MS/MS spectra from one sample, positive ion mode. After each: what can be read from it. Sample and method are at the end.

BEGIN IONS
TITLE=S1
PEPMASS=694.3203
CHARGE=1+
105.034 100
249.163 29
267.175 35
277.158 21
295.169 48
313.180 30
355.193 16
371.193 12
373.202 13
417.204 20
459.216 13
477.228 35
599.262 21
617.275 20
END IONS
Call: Ion C38H48NO11+, likely [M+NH4]+ of C38H44O11; structure open. (p = 0.96). RT = 7.8 min.
Assigned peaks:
617.275 C36H41O9+ (loss of C2H7NO2)
599.262 C36H39O8+ (loss of C2H9NO3)
459.216 C29H31O5+
417.204 C27H29O4+
371.193 C15H31O10+
313.180 C20H25O3+
295.169 C20H23O2+
277.158 C20H21O+
267.175 C19H23O+
249.163 C19H21+
105.034 C7H5O+

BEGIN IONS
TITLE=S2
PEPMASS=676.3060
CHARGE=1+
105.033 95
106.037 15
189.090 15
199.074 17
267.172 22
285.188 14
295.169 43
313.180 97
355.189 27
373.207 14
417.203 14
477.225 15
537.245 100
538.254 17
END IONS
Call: Ion C38H46NO10+, likely [M+NH4]+ of C38H42O10; structure open. (p = 0.98). RT = 8.4 min.
Assigned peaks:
538.254 C34H36NO5+
537.245 C31H37O8+
477.225 C29H33O6+
417.203 C27H29O4+
373.207 C15H33O10+
355.189 C22H27O4+
313.180 C20H25O3+
295.169 C20H23O2+
267.172 C19H23O+
199.074 C13H11O2+
189.090 C12H13O2+
105.033 C7H5O+

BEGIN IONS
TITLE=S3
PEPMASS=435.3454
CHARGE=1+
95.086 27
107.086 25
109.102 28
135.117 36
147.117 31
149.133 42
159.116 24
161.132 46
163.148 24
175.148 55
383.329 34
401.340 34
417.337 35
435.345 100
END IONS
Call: The ion is C27H47O4+. (p = 1.00). RT = 7.5 min.
Assigned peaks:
435.345 C27H47O4+ precursor
417.337 C27H45O3+ (loss of H2O)
175.148 C13H19+
163.148 C12H19+
161.132 C12H17+
159.116 C12H15+
149.133 C11H17+
147.117 C11H15+
135.117 C10H15+
109.102 C8H13+
107.086 C8H11+
95.086 C7H11+

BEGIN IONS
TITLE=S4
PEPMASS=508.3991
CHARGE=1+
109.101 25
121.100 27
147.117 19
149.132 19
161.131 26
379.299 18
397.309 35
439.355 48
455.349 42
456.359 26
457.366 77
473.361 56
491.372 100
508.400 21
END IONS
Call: Ion C30H54NO5+, likely [M+NH4]+ of C30H50O5; structure open. (p = 0.97). RT = 6.7 min.
Assigned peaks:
508.400 C30H54NO5+ precursor
491.372 C30H51O5+ (loss of NH3)
473.361 C30H49O4+ (loss of H2O + NH3)
455.349 C30H47O3+ (loss of 2 H2O + NH3)
397.309 C27H41O2+
379.299 C27H39O+
161.131 C12H17+
149.132 C11H17+
147.117 C11H15+
109.101 C8H13+

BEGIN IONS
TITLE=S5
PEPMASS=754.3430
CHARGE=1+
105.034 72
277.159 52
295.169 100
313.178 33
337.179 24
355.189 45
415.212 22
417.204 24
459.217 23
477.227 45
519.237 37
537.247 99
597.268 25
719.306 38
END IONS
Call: Ion C40H52NO13+, likely [M+NH4]+ of C40H48O13; structure open. (p = 0.92). RT = 6.7 min.
Assigned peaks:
719.306 C40H47O12+ (loss of H2O + NH3)
597.268 C33H41O10+
417.204 C27H29O4+
415.212 C24H31O6+
355.189 C22H27O4+
337.179 C22H25O3+
313.178 C20H25O3+
295.169 C20H23O2+
277.159 C20H21O+
105.034 C7H5O+

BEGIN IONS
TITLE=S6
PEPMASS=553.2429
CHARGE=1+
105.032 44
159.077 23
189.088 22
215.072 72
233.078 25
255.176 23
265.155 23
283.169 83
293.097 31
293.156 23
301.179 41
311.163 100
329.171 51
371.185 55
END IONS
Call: The ion is C31H37O9+. (p = 0.96). RT = 7.6 min.
Assigned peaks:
371.185 C22H27O5+
329.171 C20H25O4+
311.163 C20H23O3+
301.179 C19H25O3+
293.097 C22H13O+
283.169 C19H23O2+
265.155 C19H21O+
255.176 C18H23O+
233.078 C13H13O4+
215.072 C13H11O3+
189.088 C12H13O2+
105.032 C7H5O+

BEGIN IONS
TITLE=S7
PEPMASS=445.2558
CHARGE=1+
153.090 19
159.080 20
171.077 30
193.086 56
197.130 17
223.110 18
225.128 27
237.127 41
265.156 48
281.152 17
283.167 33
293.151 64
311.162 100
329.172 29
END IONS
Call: The ion is C26H37O6+. (p = 0.98). RT = 8.4 min.
Assigned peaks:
329.172 C20H25O4+
311.162 C20H23O3+
283.167 C19H23O2+
281.152 C19H21O2+
265.156 C19H21O+
237.127 C17H17O+
225.128 C16H17O+
223.110 C16H15O+
197.130 C15H17+
193.086 C11H13O3+
159.080 C11H11O+
153.090 C9H13O2+

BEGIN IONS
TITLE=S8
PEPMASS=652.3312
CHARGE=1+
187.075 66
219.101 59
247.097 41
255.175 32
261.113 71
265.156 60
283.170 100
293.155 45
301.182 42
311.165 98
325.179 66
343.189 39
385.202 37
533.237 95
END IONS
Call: The ion is C33H50NO12+. (p = 1.00). RT = 6.5 min.
Assigned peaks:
533.237 C28H37O10+
343.189 C21H27O4+
325.179 C21H25O3+
311.165 C20H23O3+
293.155 C20H21O2+
283.170 C19H23O2+
265.156 C19H21O+
261.113 C15H17O4+
255.175 C18H23O+
247.097 C14H15O4+
219.101 C13H15O3+
187.075 C12H11O2+

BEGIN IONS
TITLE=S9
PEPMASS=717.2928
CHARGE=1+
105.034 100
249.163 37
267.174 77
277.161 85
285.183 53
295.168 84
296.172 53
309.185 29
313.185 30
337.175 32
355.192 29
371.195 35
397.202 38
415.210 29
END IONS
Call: The ion is C40H45O12+. This ion alone may not settle the call. (p = 0.95). RT = 8.0 min.
Assigned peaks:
415.210 C24H31O6+
371.195 C15H31O10+
337.175 C22H25O3+
313.185 C13H29O8+
309.185 C21H25O2+
295.168 C20H23O2+
285.183 C19H25O2+
267.174 C19H23O+
249.163 C19H21+
105.034 C7H5O+

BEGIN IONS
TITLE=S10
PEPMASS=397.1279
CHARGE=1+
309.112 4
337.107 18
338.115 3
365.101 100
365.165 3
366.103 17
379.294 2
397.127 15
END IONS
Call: Ion C22H21O7+, likely [M+H]+ of C22H20O7; structure open. (p = 0.92). RT = 6.6 min.
Possible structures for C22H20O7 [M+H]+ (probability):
COC(=O)Cc1c(C)c2ccc(OCC(=O)c3cccc(OC)c3)cc2oc1=O: 0.05
COC(=O)Cc1c(C)c2ccc(OCC(=O)OCc3ccccc3)cc2oc1=O: 0.05
not listed: 0.90
Assigned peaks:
397.127 C22H21O7+ precursor
365.101 C21H17O6+ (loss of CH4O)
337.107 C20H17O5+ (loss of C2H4O2)
309.112 C19H17O4+ (loss of C3H4O3)

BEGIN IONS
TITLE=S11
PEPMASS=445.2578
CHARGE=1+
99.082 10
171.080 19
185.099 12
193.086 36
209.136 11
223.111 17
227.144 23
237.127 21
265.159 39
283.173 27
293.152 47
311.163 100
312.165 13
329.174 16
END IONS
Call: The ion is C26H37O6+. (p = 0.98). RT = 7.6 min.
Assigned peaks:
329.174 C20H25O4+
311.163 C20H23O3+
265.159 C19H21O+
237.127 C17H17O+
227.144 C16H19O+
223.111 C16H15O+
209.136 C9H21O5+
193.086 C11H13O3+
171.080 C12H11O+
99.082 C6H11O+

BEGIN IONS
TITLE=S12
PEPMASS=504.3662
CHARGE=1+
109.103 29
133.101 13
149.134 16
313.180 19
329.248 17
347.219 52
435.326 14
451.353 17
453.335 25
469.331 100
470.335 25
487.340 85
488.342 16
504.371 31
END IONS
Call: Ion C30H50NO5+, likely [M+NH4]+ of C30H46O5; structure open. (p = 0.94). RT = 8.4 min.
Assigned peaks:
504.371 C30H50NO5+ precursor
487.340 C30H47O5+ (loss of NH3)
469.331 C30H45O4+ (loss of H2O + NH3)
347.219 C21H31O4+
329.248 C22H33O2+
149.134 C11H17+
109.103 C8H13+

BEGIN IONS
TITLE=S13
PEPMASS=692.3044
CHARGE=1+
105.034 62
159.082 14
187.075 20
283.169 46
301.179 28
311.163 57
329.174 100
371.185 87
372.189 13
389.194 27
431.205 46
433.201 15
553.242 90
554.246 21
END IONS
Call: Ion C38H46NO11+, likely [M+NH4]+ of C38H42O11; structure open. (p = 1.00). RT = 6.7 min.
Assigned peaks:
553.242 C31H37O9+
431.205 C24H31O7+
371.185 C22H27O5+
329.174 C20H25O4+
311.163 C20H23O3+
301.179 C19H25O3+
283.169 C19H23O2+
187.075 C12H11O2+
159.082 C11H11O+
105.034 C7H5O+

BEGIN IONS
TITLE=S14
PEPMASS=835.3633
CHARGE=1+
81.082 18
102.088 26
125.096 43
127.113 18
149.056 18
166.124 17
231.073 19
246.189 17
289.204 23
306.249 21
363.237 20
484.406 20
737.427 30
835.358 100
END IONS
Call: The ion is C44H55N2O14+. This ion alone may not settle the call. (p = 0.93). RT = 7.3 min.
Assigned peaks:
835.358 C44H55N2O14+ precursor
363.237 C18H35O7+
166.124 C10H16NO+
149.056 C4H9N2O4+
127.113 C8H15O+
125.096 C8H13O+

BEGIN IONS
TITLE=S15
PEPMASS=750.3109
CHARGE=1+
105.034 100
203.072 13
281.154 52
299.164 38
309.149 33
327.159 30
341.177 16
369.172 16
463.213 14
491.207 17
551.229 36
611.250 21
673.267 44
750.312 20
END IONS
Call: Ion C40H48NO13+, likely [M+NH4]+ of C40H44O13; structure open. (p = 0.99). RT = 7.2 min.
Assigned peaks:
750.312 C40H48NO13+ precursor
673.267 C38H41O11+ (loss of C2H7NO2)
611.250 C33H39O11+
551.229 C31H35O9+
327.159 C20H23O4+
309.149 C20H21O3+
299.164 C19H23O3+
281.154 C19H21O2+
203.072 C12H11O3+
105.034 C7H5O+

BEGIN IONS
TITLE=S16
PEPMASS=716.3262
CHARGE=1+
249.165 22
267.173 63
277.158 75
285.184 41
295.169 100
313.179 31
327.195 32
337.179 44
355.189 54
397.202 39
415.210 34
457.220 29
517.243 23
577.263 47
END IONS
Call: Ion C37H50NO13+, likely [M+NH4]+ of C37H46O13; structure open. (p = 0.98). RT = 6.6 min.
Assigned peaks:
577.263 C30H41O11+
517.243 C28H37O9+
457.220 C26H33O7+
415.210 C24H31O6+
355.189 C22H27O4+
337.179 C22H25O3+
327.195 C21H27O3+
313.179 C20H25O3+
295.169 C20H23O2+
285.184 C19H25O2+
277.158 C20H21O+
267.173 C19H23O+
249.165 C19H21+

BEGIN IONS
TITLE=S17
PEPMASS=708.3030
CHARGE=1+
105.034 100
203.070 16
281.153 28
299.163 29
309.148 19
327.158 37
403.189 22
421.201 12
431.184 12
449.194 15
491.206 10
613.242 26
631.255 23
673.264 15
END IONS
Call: Ion C38H46NO12+, likely [M+NH4]+ of C38H42O12; structure open. (p = 0.98). RT = 6.6 min.
Assigned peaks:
673.264 C38H41O11+ (loss of H2O + NH3)
631.255 C36H39O10+ (loss of C2H7NO2)
613.242 C36H37O9+ (loss of C2H9NO3)
449.194 C27H29O6+
431.184 C27H27O5+
403.189 C26H27O4+
327.158 C20H23O4+
309.148 C20H21O3+
299.163 C19H23O3+
281.153 C19H21O2+
203.070 C12H11O3+
105.034 C7H5O+

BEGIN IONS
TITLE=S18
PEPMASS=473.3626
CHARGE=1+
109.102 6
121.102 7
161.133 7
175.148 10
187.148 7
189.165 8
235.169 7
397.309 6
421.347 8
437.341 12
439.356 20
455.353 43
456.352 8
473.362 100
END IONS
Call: The ion is C30H49O4+. (p = 1.00). RT = 7.6 min.
Assigned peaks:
473.362 C30H49O4+ precursor
455.353 C30H47O3+ (loss of H2O)
437.341 C30H45O2+ (loss of 2 H2O)
397.309 C27H41O2+ (loss of C3H8O2)
235.169 C15H23O2+
189.165 C14H21+
187.148 C14H19+
175.148 C13H19+
161.133 C12H17+
109.102 C8H13+

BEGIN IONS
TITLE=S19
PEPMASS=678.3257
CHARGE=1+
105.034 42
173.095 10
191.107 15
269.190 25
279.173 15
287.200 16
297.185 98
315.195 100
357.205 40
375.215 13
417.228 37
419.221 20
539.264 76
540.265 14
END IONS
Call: Ion C38H48NO10+, likely [M+NH4]+ of C38H44O10; structure open. (p = 0.98). RT = 7.1 min.
Assigned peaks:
539.264 C31H39O8+
419.221 C27H31O4+
417.228 C24H33O6+
375.215 C22H31O5+
357.205 C22H29O4+
315.195 C20H27O3+
297.185 C20H25O2+
287.200 C19H27O2+
279.173 C20H23O+
269.190 C19H25O+
191.107 C12H15O2+
173.095 C12H13O+
105.034 C7H5O+

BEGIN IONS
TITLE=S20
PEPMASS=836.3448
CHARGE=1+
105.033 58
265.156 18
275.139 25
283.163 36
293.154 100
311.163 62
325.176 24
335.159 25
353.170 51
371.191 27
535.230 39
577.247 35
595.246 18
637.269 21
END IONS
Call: The ion is C44H54NO15+. (p = 0.99). RT = 8.3 min.
Assigned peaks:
535.230 C31H35O8+
371.191 C15H31O10+
353.170 C22H25O4+
325.176 C21H25O3+
311.163 C20H23O3+
293.154 C20H21O2+
275.139 C20H19O+
265.156 C19H21O+
105.033 C7H5O+

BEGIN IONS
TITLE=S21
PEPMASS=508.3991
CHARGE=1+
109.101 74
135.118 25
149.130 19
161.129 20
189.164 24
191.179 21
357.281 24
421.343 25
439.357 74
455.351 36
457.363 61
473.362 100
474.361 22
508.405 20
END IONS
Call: The ion is C30H54NO5+. (p = 1.00). RT = 7.1 min.
Assigned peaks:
474.361 C29H48NO4+ (loss of CH6O)
473.362 C30H49O4+ (loss of H2O + NH3)
455.351 C30H47O3+ (loss of 2 H2O + NH3)
191.179 C14H23+
189.164 C14H21+
135.118 C10H15+
109.101 C8H13+

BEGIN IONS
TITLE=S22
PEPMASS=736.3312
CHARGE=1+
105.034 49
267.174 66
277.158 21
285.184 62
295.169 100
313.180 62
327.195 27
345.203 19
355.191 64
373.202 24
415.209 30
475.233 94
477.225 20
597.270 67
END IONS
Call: Ion C40H50NO12+, likely [M+NH4]+ of C40H46O12; structure open. (p = 0.98). RT = 7.5 min.
Assigned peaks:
597.270 C33H41O10+
477.225 C29H33O6+
475.233 C26H35O8+
415.209 C24H31O6+
355.191 C22H27O4+
345.203 C21H29O4+
327.195 C21H27O3+
313.180 C20H25O3+
295.169 C20H23O2+
285.184 C19H25O2+
277.158 C20H21O+
267.174 C19H23O+
105.034 C7H5O+

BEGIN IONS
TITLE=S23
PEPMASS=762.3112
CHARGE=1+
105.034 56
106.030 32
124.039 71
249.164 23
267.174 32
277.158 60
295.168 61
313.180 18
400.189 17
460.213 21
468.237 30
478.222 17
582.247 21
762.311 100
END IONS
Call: Ion C41H48NO13+, likely [M+H]+ of C41H47NO13; structure open. (p = 0.91). RT = 7.3 min.
Assigned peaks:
762.311 C41H48NO13+ precursor
582.247 C35H36NO7+
468.237 C27H34NO6+
400.189 C26H26NO3+
313.180 C20H25O3+
295.168 C20H23O2+
277.158 C20H21O+
267.174 C19H23O+
249.164 C19H21+
124.039 C6H6NO2+
106.030 C6H4NO+
105.034 C7H5O+

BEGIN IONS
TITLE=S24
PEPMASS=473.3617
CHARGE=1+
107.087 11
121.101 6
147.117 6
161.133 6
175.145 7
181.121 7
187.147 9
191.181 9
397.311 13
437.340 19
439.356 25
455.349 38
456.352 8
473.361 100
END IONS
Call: The ion is C30H49O4+. (p = 1.00). RT = 6.7 min.
Assigned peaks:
473.361 C30H49O4+ precursor
455.349 C30H47O3+ (loss of H2O)
437.340 C30H45O2+ (loss of 2 H2O)
397.311 C27H41O2+ (loss of C3H8O2)
191.181 C14H23+
187.147 C14H19+
181.121 C11H17O2+
161.133 C12H17+
147.117 C11H15+
107.087 C8H11+

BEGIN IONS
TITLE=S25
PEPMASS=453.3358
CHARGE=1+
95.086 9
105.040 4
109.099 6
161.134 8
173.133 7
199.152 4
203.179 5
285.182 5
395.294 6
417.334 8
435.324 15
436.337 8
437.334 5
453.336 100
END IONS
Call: The ion is C30H45O3+. (p = 0.92). RT = 8.3 min.
Assigned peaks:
453.336 C30H45O3+ precursor
435.324 C30H43O2+ (loss of H2O)
395.294 C27H39O2+ (loss of C3H6O)
285.182 C19H25O2+
203.179 C15H23+
173.133 C13H17+
161.134 C12H17+
95.086 C7H11+

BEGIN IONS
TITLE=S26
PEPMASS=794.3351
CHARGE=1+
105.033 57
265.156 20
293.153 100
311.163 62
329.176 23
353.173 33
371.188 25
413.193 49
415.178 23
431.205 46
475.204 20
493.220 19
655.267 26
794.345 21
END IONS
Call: Ion C42H52NO14+, likely [M+NH4]+ of C42H48O14; structure open. (p = 0.94). RT = 8.3 min.
Assigned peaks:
794.345 C42H52NO14+ precursor
655.267 C35H43O12+
493.220 C29H33O7+
475.204 C18H35O14+
353.173 C22H25O4+
311.163 C20H23O3+
293.153 C20H21O2+
265.156 C19H21O+
105.033 C7H5O+

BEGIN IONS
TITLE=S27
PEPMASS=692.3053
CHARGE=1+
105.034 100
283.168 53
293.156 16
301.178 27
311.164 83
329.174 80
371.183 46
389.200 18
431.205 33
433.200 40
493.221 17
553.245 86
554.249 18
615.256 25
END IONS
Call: Ion C38H46NO11+, likely [M+NH4]+ of C38H42O11; structure open. (p = 0.98). RT = 7.3 min.
Assigned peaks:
615.256 C36H39O9+ (loss of C2H7NO2)
553.245 C31H37O9+
493.221 C29H33O7+
433.200 C27H29O5+
431.205 C24H31O7+
371.183 C22H27O5+
329.174 C20H25O4+
311.164 C20H23O3+
301.178 C19H25O3+
283.168 C19H23O2+
105.034 C7H5O+

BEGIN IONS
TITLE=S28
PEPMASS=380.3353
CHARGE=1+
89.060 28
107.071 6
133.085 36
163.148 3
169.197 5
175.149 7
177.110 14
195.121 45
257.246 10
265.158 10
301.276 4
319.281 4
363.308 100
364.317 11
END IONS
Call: 3,6,9,12-Tetraoxatetracosan-1-ol, CCCCCCCCCCCCOCCOCCOCCOCCO or a close isomer (C20H42O5, [M+NH4]+). Likely class: Organooxygen compounds. (p = 0.92). RT = 8.5 min.
Possible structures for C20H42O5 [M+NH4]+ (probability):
3,6,9,12-Tetraoxatetracosan-1-ol, CCCCCCCCCCCCOCCOCCOCCOCCO: 0.41
not listed: 0.59
Assigned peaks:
363.308 C20H43O5+ (loss of NH3)
195.121 C8H19O5+
175.149 C13H19+
107.071 C4H11O3+

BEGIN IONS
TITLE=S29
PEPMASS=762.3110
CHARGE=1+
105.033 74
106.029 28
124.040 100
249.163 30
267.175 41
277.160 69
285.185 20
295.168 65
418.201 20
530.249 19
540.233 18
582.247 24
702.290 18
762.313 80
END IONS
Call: Ion C41H48NO13+, likely [M+H]+ of C41H47NO13; structure open. (p = 0.91). RT = 7.9 min.
Assigned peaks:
762.313 C41H48NO13+ precursor
702.290 C39H44NO11+ (loss of C2H4O2)
582.247 C35H36NO7+
540.233 C33H34NO6+
530.249 C32H36NO6+
295.168 C20H23O2+
285.185 C19H25O2+
277.160 C20H21O+
267.175 C19H23O+
249.163 C19H21+
124.040 C6H6NO2+
106.029 C6H4NO+
105.033 C7H5O+

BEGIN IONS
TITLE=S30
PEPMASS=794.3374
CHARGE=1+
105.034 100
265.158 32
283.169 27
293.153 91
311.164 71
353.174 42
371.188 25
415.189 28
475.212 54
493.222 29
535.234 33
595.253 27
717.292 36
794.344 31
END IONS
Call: The ion is C42H52NO14+. (p = 0.99). RT = 7.3 min.
Assigned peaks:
794.344 C42H52NO14+ precursor
717.292 C40H45O12+ (loss of C2H7NO2)
595.253 C33H39O10+
415.189 C27H27O4+
353.174 C22H25O4+
311.164 C20H23O3+
293.153 C20H21O2+
283.169 C19H23O2+
265.158 C19H21O+
105.034 C7H5O+

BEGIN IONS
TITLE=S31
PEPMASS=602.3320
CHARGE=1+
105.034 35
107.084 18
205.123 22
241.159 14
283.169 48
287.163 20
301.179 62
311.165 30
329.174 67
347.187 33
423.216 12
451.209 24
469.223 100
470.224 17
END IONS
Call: The ion is C33H48NO9+. (p = 0.98). RT = 7.6 min.
Assigned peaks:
469.223 C27H33O7+
423.216 C26H31O5+
329.174 C20H25O4+
311.165 C20H23O3+
301.179 C19H25O3+
287.163 C18H23O3+
283.169 C19H23O2+
241.159 C17H21O+
205.123 C13H17O2+
107.084 C8H11+
105.034 C7H5O+

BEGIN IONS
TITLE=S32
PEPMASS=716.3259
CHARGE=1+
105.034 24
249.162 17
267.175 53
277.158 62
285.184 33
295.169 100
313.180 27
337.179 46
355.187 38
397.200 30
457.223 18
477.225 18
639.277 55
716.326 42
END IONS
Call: Ion C37H50NO13+, likely [M+NH4]+ of C37H46O13; structure open. (p = 0.98). RT = 7.0 min.
Assigned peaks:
716.326 C37H50NO13+ precursor
639.277 C35H43O11+ (loss of C2H7NO2)
477.225 C29H33O6+
397.200 C24H29O5+
355.187 C22H27O4+
337.179 C22H25O3+
313.180 C20H25O3+
295.169 C20H23O2+
285.184 C19H25O2+
277.158 C20H21O+
267.175 C19H23O+
249.162 C19H21+
105.034 C7H5O+

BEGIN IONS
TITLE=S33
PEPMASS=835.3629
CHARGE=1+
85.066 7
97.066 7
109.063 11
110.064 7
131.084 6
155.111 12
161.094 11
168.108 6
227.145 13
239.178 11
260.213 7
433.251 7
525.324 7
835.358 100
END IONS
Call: The ion is C44H55N2O14+. This ion alone may not settle the call. (p = 0.92). RT = 7.7 min.
Assigned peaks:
835.358 C44H55N2O14+ precursor
239.178 C18H23+
227.145 C16H19O+
161.094 C11H13O+
131.084 C10H11+
109.063 C7H9O+
97.066 C6H9O+
85.066 C5H9O+

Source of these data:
Organism: Euphorbia cyparissias
MS platform: Maxis II q-TOF
Preparation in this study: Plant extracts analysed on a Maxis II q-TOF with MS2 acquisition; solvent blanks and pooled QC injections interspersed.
Title: Various plant parts
Keywords: Euphorbia, LC-MS
